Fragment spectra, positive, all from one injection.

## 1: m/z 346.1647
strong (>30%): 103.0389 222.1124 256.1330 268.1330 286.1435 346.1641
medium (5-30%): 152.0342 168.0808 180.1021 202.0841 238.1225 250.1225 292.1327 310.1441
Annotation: Likely formula C19H23NO5 ([M+H]+, ion C19H24NO5+). (p = 0.87). tR 3.5 min.
Peak assignments: 103.0389 C4H7O3+; 152.0342 C7H6NO3+; 168.0808 C12H10N+; 180.1021 C10H14NO2+; 222.1124 C12H16NO3+; 238.1225 C16H16NO+; 250.1225 C17H16NO+ (C2H8O4 lost); 256.1330 C16H18NO2+ (C3H6O3 lost); 268.1330 C17H18NO2+ (C2H6O3 lost); 286.1435 C17H20NO3+ (C2H4O2 lost); 292.1327 C19H18NO2+ (3 H2O lost); 310.1441 C19H20NO3+ (2 H2O lost); 346.1641 C19H24NO5+ precursor

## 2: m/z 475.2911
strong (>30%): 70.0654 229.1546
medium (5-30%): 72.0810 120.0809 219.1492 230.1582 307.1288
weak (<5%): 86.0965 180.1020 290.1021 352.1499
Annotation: Likely formula C25H38N4O5 ([M+H]+, ion C25H39N4O5+). Class: Polypeptides. (p = 1.00). tR 3.1 min.
Possible structures for C25H38N4O5 [M+H]+ (probability): CCC(C)C(NC(=O)C1CCCN1C(=O)C(Cc1ccccc1)NC(=O)C(N)C(C)C)C(=O)O (in silico): 8%; CC(C)CC(NC(=O)C1CCCN1C(=O)C(Cc1ccccc1)NC(=O)C(N)C(C)C)C(=O)O (in silico): 7%; none of these: 85%
Peak assignments: 70.0654 C4H8N+; 72.0810 C4H10N+; 86.0965 C5H12N+; 120.0809 C8H10N+; 180.1020 C10H14NO2+; 219.1492 C13H19N2O+; 229.1546 C11H21N2O3+; 290.1021 C15H16NO5+; 307.1288 C15H19N2O5+

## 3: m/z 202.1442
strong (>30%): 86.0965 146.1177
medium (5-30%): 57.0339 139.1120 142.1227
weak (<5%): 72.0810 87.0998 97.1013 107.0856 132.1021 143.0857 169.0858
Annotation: Likely formula C10H19NO3 ([M+H]+, ion C10H20NO3+). Class: Carboxylic acids and derivatives. (p = 0.94). tR 3.3 min.
Peak assignments: 57.0339 C3H5O+; 86.0965 C5H12N+; 132.1021 C6H14NO2+ (C4H6O lost); 139.1120 C9H15O+ (CH5NO2 lost); 142.1227 C8H16NO+ (C2H4O2 lost); 146.1177 C7H16NO2+ (C3H4O lost)

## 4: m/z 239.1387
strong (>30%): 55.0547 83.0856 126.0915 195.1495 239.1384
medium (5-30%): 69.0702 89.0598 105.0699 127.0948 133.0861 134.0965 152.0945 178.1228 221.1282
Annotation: The ion is C12H19N2O3+. (p = 0.99). tR 3.0 min.
Peak assignments: 55.0547 C4H7+; 69.0702 C5H9+; 83.0856 C6H11+; 105.0699 C8H9+; 126.0915 C7H12NO+; 134.0965 C9H12N+; 178.1228 C11H16NO+ (CH3NO2 lost); 195.1495 C11H19N2O+ (CO2 lost); 221.1282 C12H17N2O2+ (H2O lost); 239.1384 C12H19N2O3+ precursor

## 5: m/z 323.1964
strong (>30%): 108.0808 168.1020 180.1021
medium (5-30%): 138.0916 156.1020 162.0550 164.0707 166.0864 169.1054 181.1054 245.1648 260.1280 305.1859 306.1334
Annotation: Tentative composition C17H27N2O4+. (p = 0.64). tR 3.0 min.
Peak assignments: 108.0808 C7H10N+; 138.0916 C8H12NO+; 156.1020 C8H14NO2+; 162.0550 C9H8NO2+; 164.0707 C9H10NO2+; 166.0864 C9H12NO2+; 168.1020 C9H14NO2+; 180.1021 C10H14NO2+; 245.1648 C15H21N2O+ (C2H6O3 lost); 260.1280 C15H18NO3+ (C2H9NO lost); 305.1859 C17H25N2O3+ (H2O lost)

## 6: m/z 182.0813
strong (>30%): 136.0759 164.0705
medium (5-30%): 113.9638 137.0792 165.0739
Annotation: The ion is C9H12NO3+. (p = 1.00). tR 3.2 min.
Peak assignments: 136.0759 C8H10NO+ (CH2O2 lost); 164.0705 C9H10NO2+ (H2O lost)

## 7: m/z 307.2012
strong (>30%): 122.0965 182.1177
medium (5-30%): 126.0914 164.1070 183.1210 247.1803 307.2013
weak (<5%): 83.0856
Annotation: Tentative composition C17H27N2O3+. (p = 0.51). tR 3.7 min.
Peak assignments: 122.0965 C8H12N+; 126.0914 C7H12NO+; 164.1070 C10H14NO+; 182.1177 C10H16NO2+; 247.1803 C15H23N2O+ (C2H4O2 lost); 307.2013 C17H27N2O3+ precursor

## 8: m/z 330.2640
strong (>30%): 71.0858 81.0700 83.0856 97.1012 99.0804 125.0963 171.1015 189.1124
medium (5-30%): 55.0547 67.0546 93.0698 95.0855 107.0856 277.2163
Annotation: Likely formula C18H32O4 ([M+NH4]+, ion C18H36NO4+). (p = 0.96). tR 3.3 min.
Peak assignments: 55.0547 C4H7+; 67.0546 C5H7+; 71.0858 C5H11+; 81.0700 C6H9+; 83.0856 C6H11+; 93.0698 C7H9+; 95.0855 C7H11+; 97.1012 C7H13+; 99.0804 C6H11O+; 107.0856 C8H11+; 125.0963 C8H13O+; 171.1015 C9H15O3+; 189.1124 C9H17O4+; 277.2163 C18H29O2+ (2 H2O + NH3 lost)

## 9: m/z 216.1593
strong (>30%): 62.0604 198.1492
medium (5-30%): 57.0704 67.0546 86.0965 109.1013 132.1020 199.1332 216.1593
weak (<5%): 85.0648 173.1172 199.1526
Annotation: The ion is C11H22NO3+. Class: Organonitrogen compounds. (p = 1.00). tR 3.5 min.
Peak assignments: 57.0704 C4H9+; 62.0604 C2H8NO+; 67.0546 C5H7+; 85.0648 C5H9O+; 86.0965 C5H12N+; 109.1013 C8H13+; 132.1020 C6H14NO2+ (C5H8O lost); 198.1492 C11H20NO2+ (H2O lost); 199.1332 C11H19O3+ (NH3 lost); 216.1593 C11H22NO3+ precursor

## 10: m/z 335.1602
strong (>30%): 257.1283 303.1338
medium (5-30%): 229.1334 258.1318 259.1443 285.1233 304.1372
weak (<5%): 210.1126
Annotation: Likely formula C17H22N2O5 ([M+H]+, ion C17H23N2O5+). (p = 0.98). tR 3.2 min.
Peak assignments: 210.1126 C11H16NO3+; 229.1334 C14H17N2O+; 257.1283 C15H17N2O2+ (C2H6O3 lost); 259.1443 C15H19N2O2+ (C2H4O3 lost); 285.1233 C16H17N2O3+ (CH6O2 lost); 303.1338 C16H19N2O4+ (CH4O lost)

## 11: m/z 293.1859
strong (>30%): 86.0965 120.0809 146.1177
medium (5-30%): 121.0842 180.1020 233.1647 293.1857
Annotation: Likely formula C16H24N2O3 ([M+H]+, ion C16H25N2O3+). (p = 0.99). tR 3.0 min.
Possible structures for C16H24N2O3 [M+H]+ (probability): COC(=O)C(CC(C)C)NC(=O)C(N)Cc1ccccc1: 46%; COC(=O)C(Cc1ccccc1)NC(=O)C(N)CC(C)C: 7%; CCC(C)C(NC(=O)C(N)Cc1ccccc1)C(=O)OC (in silico): 3%; none of these: 44%
Peak assignments: 86.0965 C5H12N+; 120.0809 C8H10N+; 146.1177 C7H16NO2+; 180.1020 C10H14NO2+; 233.1647 C14H21N2O+ (C2H4O2 lost); 293.1857 C16H25N2O3+ precursor

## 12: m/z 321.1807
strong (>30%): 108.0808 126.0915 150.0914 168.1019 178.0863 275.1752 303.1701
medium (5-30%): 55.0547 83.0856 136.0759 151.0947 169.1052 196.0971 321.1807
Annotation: Likely formula C17H24N2O4 ([M+H]+, ion C17H25N2O4+). (p = 0.92). tR 3.3 min.
Peak assignments: 55.0547 C4H7+; 83.0856 C6H11+; 108.0808 C7H10N+; 126.0915 C7H12NO+; 136.0759 C8H10NO+; 150.0914 C9H12NO+; 168.1019 C9H14NO2+; 178.0863 C10H12NO2+; 196.0971 C10H14NO3+; 275.1752 C16H23N2O2+ (CH2O2 lost); 303.1701 C17H23N2O3+ (H2O lost); 321.1807 C17H25N2O4+ precursor

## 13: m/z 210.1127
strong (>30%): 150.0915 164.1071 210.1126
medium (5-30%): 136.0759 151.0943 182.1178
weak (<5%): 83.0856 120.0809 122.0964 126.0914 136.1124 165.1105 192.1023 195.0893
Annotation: Likely formula C11H15NO3 ([M+H]+, ion C11H16NO3+). (p = 0.86). tR 3.4 min.
Peak assignments: 83.0856 C6H11+; 126.0914 C7H12NO+ (C4H4O2 lost); 136.0759 C8H10NO+ (C3H6O2 lost); 136.1124 C9H14N+ (C2H2O3 lost); 150.0915 C9H12NO+ (C2H4O2 lost); 164.1071 C10H14NO+ (CH2O2 lost); 182.1178 C10H16NO2+ (CO lost); 192.1023 C11H14NO2+ (H2O lost); 210.1126 C11H16NO3+ precursor

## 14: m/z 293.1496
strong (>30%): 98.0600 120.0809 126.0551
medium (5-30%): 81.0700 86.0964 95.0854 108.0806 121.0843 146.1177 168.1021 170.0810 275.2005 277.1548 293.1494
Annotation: Likely formula C15H20N2O4 ([M+H]+, ion C15H21N2O4+). (p = 0.81). tR 3.1 min.
Peak assignments: 81.0700 C6H9+; 86.0964 C5H12N+; 95.0854 C7H11+; 98.0600 C5H8NO+; 108.0806 C7H10N+; 120.0809 C8H10N+; 126.0551 C6H8NO2+; 146.1177 C7H16NO2+; 168.1021 C9H14NO2+; 170.0810 C8H12NO3+; 293.1494 C15H21N2O4+ precursor

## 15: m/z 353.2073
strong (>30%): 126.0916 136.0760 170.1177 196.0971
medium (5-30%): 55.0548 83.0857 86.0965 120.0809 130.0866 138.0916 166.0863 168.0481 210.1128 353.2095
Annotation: Tentative composition C18H29N2O5+. (p = 0.66). tR 3.1 min.
Possible structures for C18H25NO5 [M+NH4]+ (probability): Senecionine, CC=C1CC(C)C(C)(O)C(=O)OCC2=CCN3CCC(OC1=O)C23: 23%; none of these: 77%
Peak assignments: 55.0548 C4H7+; 83.0857 C6H11+; 86.0965 C5H12N+; 120.0809 C8H10N+; 126.0916 C7H12NO+; 130.0866 C6H12NO2+; 136.0760 C8H10NO+; 138.0916 C8H12NO+; 166.0863 C9H12NO2+; 170.1177 C9H16NO2+; 196.0971 C10H14NO3+; 210.1128 C11H16NO3+; 353.2095 C18H29N2O5+ precursor

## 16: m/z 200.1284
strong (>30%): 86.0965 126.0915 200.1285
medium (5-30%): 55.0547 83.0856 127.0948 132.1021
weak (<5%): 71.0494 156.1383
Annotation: The ion is C10H18NO3+. (p = 0.97). tR 3.1 min.
Peak assignments: 55.0547 C4H7+; 71.0494 C4H7O+; 83.0856 C6H11+; 86.0965 C5H12N+; 126.0915 C7H12NO+ (C3H6O2 lost); 132.1021 C6H14NO2+ (C4H4O lost); 156.1383 C9H18NO+ (CO2 lost); 200.1285 C10H18NO3+ precursor

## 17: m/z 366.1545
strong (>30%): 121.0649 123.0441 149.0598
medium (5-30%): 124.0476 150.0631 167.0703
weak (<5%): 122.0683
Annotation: Likely formula C18H20O7 ([M+NH4]+, ion C18H24NO7+). (p = 0.93). tR 3.0 min.
Peak assignments: 121.0649 C8H9O+; 123.0441 C7H7O2+; 149.0598 C9H9O2+; 167.0703 C9H11O3+

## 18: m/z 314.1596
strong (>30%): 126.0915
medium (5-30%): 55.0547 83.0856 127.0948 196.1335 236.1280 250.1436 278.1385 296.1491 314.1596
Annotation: The ion is C15H24NO6+. (p = 0.97). tR 3.1 min.
Peak assignments: 55.0547 C4H7+; 83.0856 C6H11+; 126.0915 C7H12NO+; 196.1335 C11H18NO2+; 236.1280 C13H18NO3+ (C2H6O3 lost); 250.1436 C14H20NO3+ (CH2O2 + H2O lost); 278.1385 C15H20NO4+ (2 H2O lost); 296.1491 C15H22NO5+ (H2O lost); 314.1596 C15H24NO6+ precursor

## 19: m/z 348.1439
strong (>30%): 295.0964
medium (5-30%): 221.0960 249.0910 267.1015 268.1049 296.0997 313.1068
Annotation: The ion is C18H22NO6+. (p = 0.99). tR 3.2 min.
Peak assignments: 221.0960 C16H13O+; 249.0910 C17H13O2+ (CH9NO4 lost); 267.1015 C17H15O3+ (CH7NO3 lost); 295.0964 C18H15O4+ (2 H2O + NH3 lost); 313.1068 C18H17O5+ (H2O + NH3 lost)

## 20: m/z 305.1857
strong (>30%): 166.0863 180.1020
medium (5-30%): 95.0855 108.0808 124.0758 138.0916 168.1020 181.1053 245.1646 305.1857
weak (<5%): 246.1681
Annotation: The ion is C17H25N2O3+. (p = 0.98). tR 3.2 min.
Peak assignments: 95.0855 C7H11+; 108.0808 C7H10N+; 124.0758 C7H10NO+; 138.0916 C8H12NO+; 166.0863 C9H12NO2+; 168.1020 C9H14NO2+; 180.1020 C10H14NO2+; 245.1646 C15H21N2O+ (C2H4O2 lost); 305.1857 C17H25N2O3+ precursor

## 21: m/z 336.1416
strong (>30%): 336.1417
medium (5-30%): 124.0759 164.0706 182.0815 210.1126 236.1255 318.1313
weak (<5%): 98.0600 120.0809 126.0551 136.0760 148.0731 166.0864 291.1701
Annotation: The ion is C15H23NNaO6+. This ion alone may not settle the call. (p = 0.93). tR 3.1 min.
Peak assignments: 98.0600 C5H8NO+; 120.0809 C8H10N+; 124.0759 C7H10NO+; 126.0551 C6H8NO2+; 136.0760 C8H10NO+; 148.0731 C7H11NNaO+; 164.0706 C9H10NO2+; 166.0864 C9H12NO2+; 182.0815 C9H12NO3+; 210.1126 C11H16NO3+; 236.1255 C11H19NNaO3+; 318.1313 C15H21NNaO5+ (H2O lost); 336.1417 C15H23NNaO6+ precursor

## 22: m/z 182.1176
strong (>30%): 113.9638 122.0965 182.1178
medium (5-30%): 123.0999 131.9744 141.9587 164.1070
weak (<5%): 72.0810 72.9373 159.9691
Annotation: Likely formula C10H15NO2 ([M+H]+, ion C10H16NO2+). (p = 0.99). tR 3.7 min.
Possible structures for C10H15NO2 [M+H]+ (probability): 3-(2,4,5-trimethyl-1H-pyrrol-3-yl)propanoic acid, Cc1[nH]c(C)c(CCC(=O)O)c1C: 13%; 3-(3,4,5-trimethyl-1H-pyrrol-2-yl)propanoic acid, Cc1[nH]c(CCC(=O)O)c(C)c1C: 6%; none of these: 81%
Peak assignments: 72.0810 C4H10N+; 122.0965 C8H12N+ (C2H4O2 lost); 164.1070 C10H14NO+ (H2O lost); 182.1178 C10H16NO2+ precursor

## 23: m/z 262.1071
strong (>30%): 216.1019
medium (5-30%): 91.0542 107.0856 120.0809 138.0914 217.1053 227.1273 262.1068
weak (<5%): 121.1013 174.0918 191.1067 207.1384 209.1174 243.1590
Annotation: Likely formula C14H15NO4 ([M+H]+, ion C14H16NO4+). (p = 0.92). tR 3.3 min.
Peak assignments: 91.0542 C7H7+; 107.0856 C8H11+; 120.0809 C8H10N+; 121.1013 C9H13+; 138.0914 C8H12NO+; 174.0918 C11H12NO+ (C3H4O3 lost); 191.1067 C12H15O2+ (C2HNO2 lost); 216.1019 C13H14NO2+ (CH2O2 lost); 262.1068 C14H16NO4+ precursor

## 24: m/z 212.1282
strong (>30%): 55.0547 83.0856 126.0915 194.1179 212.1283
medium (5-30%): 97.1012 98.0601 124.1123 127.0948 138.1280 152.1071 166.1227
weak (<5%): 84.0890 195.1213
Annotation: The ion is C11H18NO3+. (p = 1.00). tR 3.2 min.
Peak assignments: 55.0547 C4H7+; 83.0856 C6H11+; 97.1012 C7H13+; 98.0601 C5H8NO+; 124.1123 C8H14N+ (C3H4O3 lost); 126.0915 C7H12NO+ (C4H6O2 lost); 138.1280 C9H16N+ (C2H2O3 lost); 152.1071 C9H14NO+ (C2H4O2 lost); 166.1227 C10H16NO+ (CH2O2 lost); 194.1179 C11H16NO2+ (H2O lost); 212.1283 C11H18NO3+ precursor

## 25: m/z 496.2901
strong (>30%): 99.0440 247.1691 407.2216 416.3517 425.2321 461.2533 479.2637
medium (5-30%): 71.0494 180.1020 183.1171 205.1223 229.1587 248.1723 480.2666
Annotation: Likely formula C26H38O8 ([M+NH4]+, ion C26H42NO8+). (p = 0.96). tR 3.6 min.
Peak assignments: 71.0494 C4H7O+; 99.0440 C5H7O2+; 180.1020 C10H14NO2+; 183.1171 C14H15+; 205.1223 C13H17O2+; 229.1587 C16H21O+; 247.1691 C16H23O2+; 407.2216 C26H31O4+ (H11NO4 lost); 425.2321 C26H33O5+ (H9NO3 lost); 461.2533 C26H37O7+ (H2O + NH3 lost); 479.2637 C26H39O8+ (NH3 lost)

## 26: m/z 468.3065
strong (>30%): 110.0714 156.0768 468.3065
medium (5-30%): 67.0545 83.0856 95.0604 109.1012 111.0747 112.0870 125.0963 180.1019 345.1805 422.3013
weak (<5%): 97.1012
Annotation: Likely formula C24H41N3O6 ([M+H]+, ion C24H42N3O6+). (p = 0.94). tR 3.3 min.
Peak assignments: 67.0545 C5H7+; 83.0856 C6H11+; 95.0604 C5H7N2+; 97.1012 C7H13+; 109.1012 C8H13+; 110.0714 C5H8N3+; 112.0870 C5H10N3+; 125.0963 C8H13O+; 156.0768 C6H10N3O2+; 180.1019 C10H14NO2+; 422.3013 C23H40N3O4+ (CH2O2 lost); 468.3065 C24H42N3O6+ precursor

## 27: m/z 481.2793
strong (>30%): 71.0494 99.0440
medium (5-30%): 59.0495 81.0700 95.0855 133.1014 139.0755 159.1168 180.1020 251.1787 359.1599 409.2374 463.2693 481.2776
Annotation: Tentative composition C26H41O8+. (p = 0.81). tR 3.6 min.
Peak assignments: 59.0495 C3H7O+; 71.0494 C4H7O+; 81.0700 C6H9+; 95.0855 C7H11+; 99.0440 C5H7O2+; 133.1014 C10H13+; 139.0755 C8H11O2+; 159.1168 C12H15+; 251.1787 C19H23+; 409.2374 C26H33O4+ (H8O4 lost); 463.2693 C26H39O7+ (H2O lost); 481.2776 C26H41O8+ precursor

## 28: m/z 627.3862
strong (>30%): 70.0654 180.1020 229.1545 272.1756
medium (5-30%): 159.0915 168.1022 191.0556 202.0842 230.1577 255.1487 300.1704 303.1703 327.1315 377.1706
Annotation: Likely formula C33H50N6O6 ([M+H]+, ion C33H51N6O6+). Class: Polypeptides. (p = 0.95). tR 3.5 min.
Peak assignments: 70.0654 C4H8N+; 159.0915 C10H11N2+; 168.1022 C9H14NO2+; 180.1020 C10H14NO2+; 229.1545 C11H21N2O3+; 255.1487 C16H19N2O+; 272.1756 C16H22N3O+; 300.1704 C17H22N3O2+; 303.1703 C17H23N2O3+; 377.1706 C19H25N2O6+

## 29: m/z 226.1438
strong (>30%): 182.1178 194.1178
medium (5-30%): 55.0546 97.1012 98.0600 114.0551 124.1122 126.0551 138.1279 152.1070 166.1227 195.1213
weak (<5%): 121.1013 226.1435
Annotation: The ion is C12H20NO3+. (p = 1.00). tR 3.1 min.
Peak assignments: 55.0546 C4H7+; 97.1012 C7H13+; 98.0600 C5H8NO+; 114.0551 C5H8NO2+; 121.1013 C9H13+; 124.1122 C8H14N+; 126.0551 C6H8NO2+; 138.1279 C9H16N+ (C3H4O3 lost); 152.1070 C9H14NO+ (C3H6O2 lost); 166.1227 C10H16NO+ (C2H4O2 lost); 182.1178 C10H16NO2+ (C2H4O lost); 194.1178 C11H16NO2+ (CH4O lost); 226.1435 C12H20NO3+ precursor

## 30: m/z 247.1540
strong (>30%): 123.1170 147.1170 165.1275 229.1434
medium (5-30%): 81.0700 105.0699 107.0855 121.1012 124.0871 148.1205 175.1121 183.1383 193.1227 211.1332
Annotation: Likely formula C12H22O5 ([M+H]+, ion C12H23O5+). (p = 0.94). tR 3.2 min.
Possible structures for C12H22O5 [M+H]+ (probability): 3-hydroxydodecanedioic acid, O=C(O)CCCCCCCCC(O)CC(=O)O: 30%; 6-hydroxydodecanedioic acid, O=C(O)CCCCCC(O)CCCCC(=O)O: 8%; 5-hydroxydodecanedioic acid, O=C(O)CCCCCCC(O)CCCC(=O)O: 5%; none of these: 57%
Peak assignments: 81.0700 C6H9+; 105.0699 C8H9+; 107.0855 C8H11+; 121.1012 C9H13+; 123.1170 C9H15+; 147.1170 C11H15+; 165.1275 C11H17O+ (CH6O4 lost); 175.1121 C12H15O+ (H8O4 lost); 183.1383 C11H19O2+ (CH2O2 + H2O lost); 193.1227 C12H17O2+ (3 H2O lost); 211.1332 C12H19O3+ (2 H2O lost); 229.1434 C12H21O4+ (H2O lost)

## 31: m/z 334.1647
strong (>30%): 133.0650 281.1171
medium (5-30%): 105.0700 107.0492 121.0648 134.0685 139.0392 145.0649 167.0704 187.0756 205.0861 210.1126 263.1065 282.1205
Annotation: Likely formula C18H20O5 ([M+NH4]+, ion C18H24NO5+). (p = 0.95). tR 3.1 min.
Peak assignments: 105.0700 C8H9+; 107.0492 C7H7O+; 121.0648 C8H9O+; 133.0650 C9H9O+; 139.0392 C7H7O3+; 145.0649 C10H9O+; 167.0704 C9H11O3+; 187.0756 C12H11O2+; 205.0861 C12H13O3+; 210.1126 C11H16NO3+; 263.1065 C18H15O2+ (H9NO3 lost); 281.1171 C18H17O3+ (2 H2O + NH3 lost)

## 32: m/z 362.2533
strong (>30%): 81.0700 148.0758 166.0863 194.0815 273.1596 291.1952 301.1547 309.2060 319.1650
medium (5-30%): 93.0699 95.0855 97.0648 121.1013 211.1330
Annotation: The ion is C18H36NO6+. (p = 0.99). tR 3.3 min.
Peak assignments: 81.0700 C6H9+; 93.0699 C7H9+; 95.0855 C7H11+; 97.0648 C6H9O+; 121.1013 C9H13+; 166.0863 C9H12NO2+; 194.0815 C10H12NO3+; 291.1952 C18H27O3+ (H9NO3 lost); 309.2060 C18H29O4+ (2 H2O + NH3 lost)

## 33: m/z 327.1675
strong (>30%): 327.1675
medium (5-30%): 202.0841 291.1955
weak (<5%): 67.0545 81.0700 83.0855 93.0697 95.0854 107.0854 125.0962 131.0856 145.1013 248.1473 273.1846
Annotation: The ion is C17H24N2NaO3+. This ion alone may not settle the call. (p = 0.95). tR 3.1 min.
Peak assignments: 67.0545 C5H7+; 81.0700 C6H9+; 83.0855 C6H11+; 93.0697 C7H9+; 95.0854 C7H11+; 107.0854 C8H11+; 125.0962 C8H13O+; 131.0856 C10H11+; 145.1013 C11H13+; 202.0841 C10H13NNaO2+; 327.1675 C17H24N2NaO3+ precursor

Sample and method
Species: Homo sapiens
Acquired on: Q Exactive
Preparation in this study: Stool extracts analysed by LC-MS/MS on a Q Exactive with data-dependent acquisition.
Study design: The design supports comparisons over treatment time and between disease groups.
Time: week 4
Material: feces
Clinical group: Crohn's disease
Data set: Untargeted Metabolomics Samples UCSD
